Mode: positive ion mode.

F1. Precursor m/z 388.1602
strong (>30%): 261.112 [C15H17O4+ loss of C2H9NO5] 289.107 [C16H17O5+ loss of CH9NO4] 307.081 [C15H15O7+ loss of C2H11NO2] 307.118 [C16H19O6+ loss of CH7NO3] 317.102 [C17H17O6+ loss of H9NO3] 325.129 [C16H21O7+ loss of CH5NO2] 335.113 [C17H19O7+ loss of 2 H2O + NH3] 353.086 353.124 [C17H21O8+ loss of H2O + NH3] 370.180 371.135 [C17H23O9+ loss of NH3]
medium (5-30%): 173.096 [C12H13O+] 201.091 [C13H13O2+ loss of C4H13NO7] 215.106 [C14H15O2+ loss of C3H11NO7] 217.086 219.101 [C13H15O3+ loss of C4H11NO6] 233.081 243.101 [C15H15O3+ loss of C2H11NO6] 245.117 [C15H17O3+ loss of C2H9NO6] 247.096 [C14H15O4+ loss of C3H11NO5] 261.077 271.097 [C16H15O4+ loss of CH11NO5] 279.087 [C14H15O6+ loss of C3H11NO3] 293.103 [C15H17O6+ loss of C2H9NO3] 325.092 [C15H17O8+ loss of C2H9NO] 335.076 335.149 371.088
C17H26NO9+; most likely C17H22O9 as [M+NH4]+. No structure assigned. (p = 0.97). Elutes at 3.1 min.

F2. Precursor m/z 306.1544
strong (>30%): 127.039 [C6H7O3+ loss of C7H17NO4] 145.050 [C6H9O4+ loss of C7H15NO3] 167.070 [C9H11O3+ loss of C4H13NO4] 169.086 [C9H13O3+ loss of C4H11NO4] 185.081 [C9H13O4+ loss of C4H11NO3] 207.101 [C12H15O3+ loss of CH9NO4] 225.112 [C12H17O4+ loss of CH7NO3] 243.123 [C12H19O5+ loss of CH5NO2] 253.107 [C13H17O5+ loss of 2 H2O + NH3]
medium (5-30%): 83.050 [C5H7O+] 95.086 [C7H11+] 97.065 [C6H9O+] 101.060 [C5H9O2+] 109.065 [C7H9O+ loss of C6H15NO6] 123.081 125.060 [C7H9O2+ loss of C6H15NO5] 137.096 139.075 [C8H11O2+ loss of C5H13NO5] 151.075 [C9H11O2+ loss of C4H13NO5] 165.091 [C10H13O2+ loss of C3H11NO5] 179.107 [C11H15O2+ loss of C2H9NO5] 183.102 [C10H15O3+ loss of C3H9NO4] 225.077 [C11H13O5+ loss of C2H11NO2] 235.096 [C13H15O4+ loss of H9NO3] 271.117 [C13H19O6+ loss of H2O + NH3] 288.125 288.160 289.126
C13H24NO7+; most likely C13H20O7 as [M+NH4]+. No structure assigned. (p = 0.93). Elutes at 3.1 min.

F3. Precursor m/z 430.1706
strong (>30%): 285.112 [C17H17O4+ loss of C2H11NO6] 289.107 [C16H17O5+ loss of C3H11NO5] 303.123 [C17H19O5+ loss of C2H9NO5] 313.107 [C18H17O5+ loss of CH11NO5] 331.117 [C18H19O6+ loss of CH9NO4] 349.091 349.129 [C18H21O7+ loss of CH7NO3] 359.112 [C19H19O7+ loss of H9NO3] 367.099 367.142 377.123 [C19H21O8+ loss of 2 H2O + NH3] 395.095 395.134 [C19H23O9+ loss of H2O + NH3] 413.151 430.167 [C19H28NO10+ (precursor)]
medium (5-30%): 111.044 [C6H7O2+] 213.091 [C14H13O2+] 215.107 [C14H15O2+] 243.102 257.116 271.097 [C16H15O4+ loss of C3H13NO6] 287.128 [C17H19O4+ loss of C2H9NO6] 303.086 [C16H15O6+ loss of C3H13NO4] 317.102 [C17H17O6+ loss of C2H11NO4] 321.096 [C16H17O7+ loss of C3H11NO3] 331.081 [C17H15O7+ loss of C2H13NO3] 335.113 [C17H19O7+ loss of C2H9NO3] 377.085
C19H28NO10+; most likely C19H24O10 as [M+NH4]+. No structure assigned. (p = 0.98). Elutes at 3.1 min.

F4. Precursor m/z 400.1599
strong (>30%): 99.044 [C5H7O2+] 111.044 [C6H7O2+] 127.039 [C6H7O3+] 155.034 [C7H7O4+] 173.045 [C7H9O5+] 187.060 [C8H11O5+] 273.113 [C16H17O4+ loss of C2H9NO5] 301.107 [C17H17O5+ loss of CH9NO4] 319.118 [C17H19O6+ loss of CH7NO3] 329.102 [C18H17O6+ loss of H9NO3] 337.129 [C17H21O7+ loss of CH5NO2] 347.113 [C18H19O7+ loss of 2 H2O + NH3] 365.086 365.124 [C18H21O8+ loss of H2O + NH3] 383.135
medium (5-30%): 83.050 [C5H7O+] 85.029 [C4H5O2+] 87.045 [C4H7O2+] 164.143 [C11H18N+] 229.122 [C15H17O2+ loss of C3H9NO7] 231.101 [C14H15O3+ loss of C4H11NO6] 255.102 [C16H15O3+ loss of C2H11NO6] 259.096 [C15H15O4+ loss of C3H11NO5] 283.097 [C17H15O4+ loss of CH11NO5] 301.144 337.092 [C16H17O8+ loss of C2H9NO] 347.150 383.096
The ion is C18H26NO9+. (p = 1.00). Elutes at 3.2 min.

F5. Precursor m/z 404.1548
strong (>30%): 217.086 [C13H13O3+ loss of C4H13NO7] 263.092 [C14H15O5+ loss of C3H11NO5] 277.107 [C15H17O5+ loss of C2H9NO5] 287.092 [C16H15O5+ loss of CH11NO5] 305.102 [C16H17O6+ loss of CH9NO4] 323.113 [C16H19O7+ loss of CH7NO3] 333.097 [C17H17O7+ loss of H9NO3] 333.134 341.123 [C16H21O8+ loss of CH5NO2] 351.107 [C17H19O8+ loss of 2 H2O + NH3] 351.144 369.118 [C17H21O9+ loss of H2O + NH3] 404.160
medium (5-30%): 109.065 [C7H9O+] 189.091 [C12H13O2+] 201.090 [C13H13O2+] 205.085 [C12H13O3+ loss of C5H13NO7] 215.107 [C14H15O2+ loss of C3H11NO8] 219.102 [C13H15O3+ loss of C4H11NO7] 231.101 [C14H15O3+ loss of C3H11NO7] 259.096 [C15H15O4+ loss of C2H11NO6] 261.112 [C15H17O4+ loss of C2H9NO6] 291.087 [C15H15O6+ loss of C2H11NO4] 305.138 309.097 [C15H17O7+ loss of C2H9NO3] 323.076 [C15H15O8+ loss of C2H11NO2] 341.086 [C15H17O9+ loss of C2H9NO] 387.127
C17H26NO10+; most likely C17H22O10 as [M+NH4]+. No structure assigned. (p = 0.97). Elutes at 3.2 min.

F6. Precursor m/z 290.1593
strong (>30%): 109.065 [C7H9O+ loss of C6H15NO5] 111.044 [C6H7O2+ loss of C7H17NO4] 127.075 [C7H11O2+ loss of C6H13NO4] 129.055 [C6H9O3+ loss of C7H15NO3] 169.086 [C9H13O3+ loss of C4H11NO3] 191.106 [C12H15O2+ loss of CH9NO4] 209.117 [C12H17O3+ loss of CH7NO3] 227.127 [C12H19O4+ loss of CH5NO2] 237.112 [C13H17O4+ loss of 2 H2O + NH3] 255.123 [C13H19O5+ loss of H2O + NH3] 273.132 [C13H21O6+ loss of NH3]
medium (5-30%): 101.060 [C5H9O2+ loss of C8H15NO4] 107.086 [C8H11+ loss of C5H13NO6] 115.076 [C6H11O2+ loss of C7H13NO4] 121.101 123.080 149.096 [C10H13O+ loss of C3H11NO5] 155.070 [C8H11O3+ loss of C5H13NO3] 167.070 167.107 [C10H15O2+ loss of C3H9NO4] 177.091 [C11H13O2+ loss of C2H11NO4] 181.086 [C10H13O3+ loss of C3H11NO3] 209.081 [C11H13O4+ loss of C2H11NO2] 219.102 [C13H15O3+ loss of H9NO3] 227.092 [C11H15O5+ loss of C2H9NO] 237.076 255.087 273.096
The ion is C13H24NO6+. (p = 0.99). Elutes at 3.2 min.

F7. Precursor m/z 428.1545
strong (>30%): 301.107 [C17H17O5+ loss of C2H9NO5] 329.102 [C18H17O6+ loss of CH9NO4] 347.113 [C18H19O7+ loss of CH7NO3] 365.124 [C18H21O8+ loss of CH5NO2] 375.107 [C19H19O8+ loss of 2 H2O + NH3] 375.145 393.118 [C19H21O9+ loss of H2O + NH3] 393.157 411.128 [C19H23O10+ loss of NH3]
medium (5-30%): 99.045 [C5H7O2+] 111.044 [C6H7O2+] 227.107 [C15H15O2+] 229.122 [C15H17O2+ loss of C4H9NO8] 255.102 [C16H15O3+ loss of C3H11NO7] 257.117 [C16H17O3+ loss of C3H9NO7] 273.113 [C16H17O4+ loss of C3H9NO6] 283.097 [C17H15O4+ loss of C2H11NO6] 285.112 [C17H17O4+ loss of C2H9NO6] 287.092 [C16H15O5+ loss of C3H11NO5] 301.144 [C18H21O4+ loss of CH5NO6] 311.091 [C18H15O5+ loss of CH11NO5] 319.118 [C17H19O6+ loss of C2H7NO4] 329.139 347.150 357.097 [C19H17O7+ loss of H9NO3] 357.132 410.145 [C19H24NO9+ loss of H2O] 428.154 [C19H26NO10+ (precursor)]
The ion is C19H26NO10+. (p = 0.99). Elutes at 3.2 min.

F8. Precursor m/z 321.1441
strong (>30%): 321.145 [C16H21N2O5+ (precursor)]
medium (5-30%): 243.114 261.123 [C14H17N2O3+ loss of C2H4O2] 271.108 [C15H15N2O3+ loss of CH6O2] 277.155 [C15H21N2O3+ loss of CO2] 289.082 289.118 [C15H17N2O4+ loss of CH4O] 303.096 303.134 [C16H19N2O4+ loss of H2O]
weak (<5%): 95.049 [C6H7O+] 99.044 [C5H7O2+] 109.065 [C7H9O+] 123.081 125.060 [C7H9O2+ loss of C9H12N2O3] 139.075 [C8H11O2+ loss of C8H10N2O3] 145.101 [C11H13+ loss of C5H8N2O5] 157.101 [C12H13+ loss of C4H8N2O5] 173.096 [C12H13O+ loss of C4H8N2O4] 187.111 [C13H15O+ loss of C3H6N2O4] 245.129 [C14H17N2O2+ loss of C2H4O3] 257.123 258.111 259.145 [C15H19N2O2+ loss of CH2O3] 275.098 275.137 285.121 303.168 304.119 [C16H18NO5+ loss of NH3]
The ion is C16H21N2O5+. (p = 0.96). Elutes at 3.2 min.

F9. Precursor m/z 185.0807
strong (>30%): 93.070 [C7H9+ loss of C2H4O4] 121.065 [C8H9O+ loss of CH2O2 + H2O] 123.081 125.060 [C7H9O2+ loss of C2H4O2]
medium (5-30%): 79.055 [C6H7+ loss of C3H6O4] 91.055 [C7H7+ loss of C2H6O4] 95.050 [C6H7O+ loss of C3H6O3] 95.086 [C7H11+ loss of C2H2O4] 97.065 [C6H9O+ loss of C3H4O3] 105.070 [C8H9+ loss of CH4O4] 111.044 [C6H7O2+ loss of C3H6O2] 111.081 [C7H11O+ loss of C2H2O3] 121.101 127.039 [C6H7O3+ loss of C3H6O] 139.075 [C8H11O2+ loss of CH2O2] 143.070 [C7H11O3+ loss of C2H2O] 149.060 [C9H9O2+ loss of 2 H2O] 167.070 [C9H11O3+ loss of H2O] 185.081 [C9H13O4+ (precursor)]
weak (<5%): 81.070 83.086 107.086 [C8H11+ loss of CH2O4] 109.065 125.096 139.111 149.096 153.055 167.107
C9H13O4+; most likely C9H12O4 as [M+H]+. No structure assigned. (p = 0.77). Elutes at 3.2 min.

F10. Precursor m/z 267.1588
strong (>30%): 85.065 [C5H9O+ loss of C10H14O3] 113.060 [C6H9O2+ loss of C9H14O2] 145.086 [C7H13O3+ loss of C8H10O]
medium (5-30%): 117.055 [C5H9O3+ loss of C10H14O] 123.081 127.075 [C7H11O2+ loss of C8H12O2] 204.102 222.112 249.124 250.107
weak (<5%): 75.045 95.050 105.070 107.086 109.065 119.086 124.076 133.101 147.080 161.096 [C11H13O+ loss of C4H10O3] 175.075 177.091 189.089 221.132 231.151 235.109 249.086 249.160
C15H23O4+; most likely C15H22O4 as [M+H]+. No structure assigned. Class: Phenol ethers. (p = 0.98). Elutes at 3.2 min.

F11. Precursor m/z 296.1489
strong (>30%): 296.150 [C15H22NO5+ (precursor)]
medium (5-30%): 105.070 [C8H9+ loss of C7H13NO5] 115.039 [C5H7O3+ loss of C10H15NO2] 132.081 [C9H10N+ loss of C6H12O5] 139.039 [C7H7O3+ loss of C8H15NO2] 149.096 [C10H13O+ loss of C5H9NO4] 165.091 [C10H13O2+ loss of C5H9NO3] 169.049 [C8H9O4+ loss of C7H13NO] 178.086 [C10H12NO2+ loss of C5H10O3] 191.107 [C12H15O2+ loss of C3H7NO3] 192.102 [C11H14NO2+ loss of C4H8O3] 197.044 [C9H9O5+ loss of C6H13N] 208.133 [C12H18NO2+ loss of C3H4O3] 215.055 229.070 238.107 [C12H16NO4+ loss of C3H6O] 250.108 [C13H16NO4+ loss of C2H6O] 250.144 [C14H20NO3+ loss of CH2O2] 251.147 278.103 278.140 [C15H20NO4+ loss of H2O]
weak (<5%): 160.075 [C10H10NO+ loss of C5H12O4] 176.107 [C11H14NO+ loss of C4H8O4] 190.122 [C12H16NO+ loss of C3H6O4] 222.112 [C12H16NO3+ loss of C3H6O2] 232.133 [C14H18NO2+ loss of CH2O2 + H2O] 254.139 [C13H20NO4+ loss of C2H2O] 279.134
C15H22NO5+; most likely C15H21NO5 as [M+H]+. No structure assigned. (p = 0.87). Elutes at 3.2 min.

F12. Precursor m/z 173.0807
strong (>30%): 85.065 [C5H9O+ loss of C3H4O3] 109.065 [C7H9O+ loss of CH2O2 + H2O] 127.075 [C7H11O2+ loss of CH2O2] 155.070 [C8H11O3+ loss of H2O]
medium (5-30%): 81.070 [C6H9+ loss of C2H4O4] 95.050 [C6H7O+ loss of C2H6O3] 113.060 [C6H9O2+ loss of C2H4O2] 137.060 [C8H9O2+ loss of 2 H2O]
weak (<5%): 79.055 99.044
The ion is C8H13O4+. Possibly formed in the source. (p = 1.00). Elutes at 3.2 min.

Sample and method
Source given for the study: environmental samples
Instrument: Q Exactive
Setting: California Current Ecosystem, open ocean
Extract: solid-phase extraction, PPL cartridge
Material: seawater dissolved organic matter
Dataset: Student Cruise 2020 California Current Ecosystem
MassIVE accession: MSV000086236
